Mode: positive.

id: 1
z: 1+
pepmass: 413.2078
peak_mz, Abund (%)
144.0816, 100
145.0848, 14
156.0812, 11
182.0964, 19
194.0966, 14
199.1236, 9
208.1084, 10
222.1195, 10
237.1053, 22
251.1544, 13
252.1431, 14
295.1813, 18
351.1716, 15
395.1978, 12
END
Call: Acetyl-splendoline, C23H28N2O5, [M+H]+, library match (level 2). SMILES C12C3COC(C)C4CN5CCC1(c1ccccc1N2C(=O)C(O)C(C)=O)C5(O)CC43.
Peak assignments: 144.0816 = C10H10N+ | 156.0812 = C11H10N+ | 182.0964 = C13H12N+ | 194.0966 = C14H12N+ | 199.1236 = C13H15N2+ | 251.1544 = C17H19N2+ | 295.1813 = C19H23N2O+ | 351.1716 = C21H23N2O3+ (loss of C2H6O2) | 395.1978 = C23H27N2O4+ (loss of H2O)

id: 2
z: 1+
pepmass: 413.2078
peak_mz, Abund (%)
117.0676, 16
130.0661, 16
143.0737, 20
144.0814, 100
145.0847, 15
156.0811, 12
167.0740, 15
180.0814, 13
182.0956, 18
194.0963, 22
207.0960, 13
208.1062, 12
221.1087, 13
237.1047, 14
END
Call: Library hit: Acetyl-splendoline; C23H28N2O5; [M+H]+; C1C2C(C)OCC3C2CC2(O)N1CCC21c2ccccc2N(C(=O)C(O)C(C)=O)C31.
Peak assignments: 130.0661 = C9H8N+ | 144.0814 = C10H10N+ | 156.0811 = C11H10N+ | 180.0814 = C13H10N+ | 182.0956 = C13H12N+ | 194.0963 = C14H12N+ | 207.0960 = C7H15N2O5+ | 221.1087 = C15H13N2+

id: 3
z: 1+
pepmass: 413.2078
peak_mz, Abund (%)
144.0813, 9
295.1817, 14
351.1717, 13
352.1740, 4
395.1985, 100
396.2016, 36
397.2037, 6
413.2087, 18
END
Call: [M+H]+, C23H28N2O5, CC(=O)C(O)C(=O)N1c2ccccc2C23CCN4CC5C(C)OCC(C5CC42O)C13, Acetyl-splendoline [level 2].
Peak assignments: 144.0813 = C10H10N+ | 295.1817 = C19H23N2O+ | 351.1717 = C21H23N2O3+ (loss of C2H6O2) | 395.1985 = C23H27N2O4+ (loss of H2O) | 413.2087 = C23H29N2O5+ (precursor)

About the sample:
Preparation in this study: Each alkaloid diluted to 1 mg/mL in methanol; Agilent 1260 HPLC with 6530 ESI-Q-TOF, positive mode, Sunfire C18 column, water/methanol formic acid gradient 30 min, MS/MS at 30, 50, 70 eV.
Method: Agilent 6530 ESI-Q-TOF positive mode, C18, MS/MS 30/50/70 eV
Material: standard: Acetyl-splendoline
Extract: methanol
Run type: standard
Project: MetaboLights MTBLS142 - GNPS Collected tandem mass spectrometry data on monoterpene indole alkaloids from natural product chemistry research
Tags: GNPS Metabolomics MetaboLights
MassIVE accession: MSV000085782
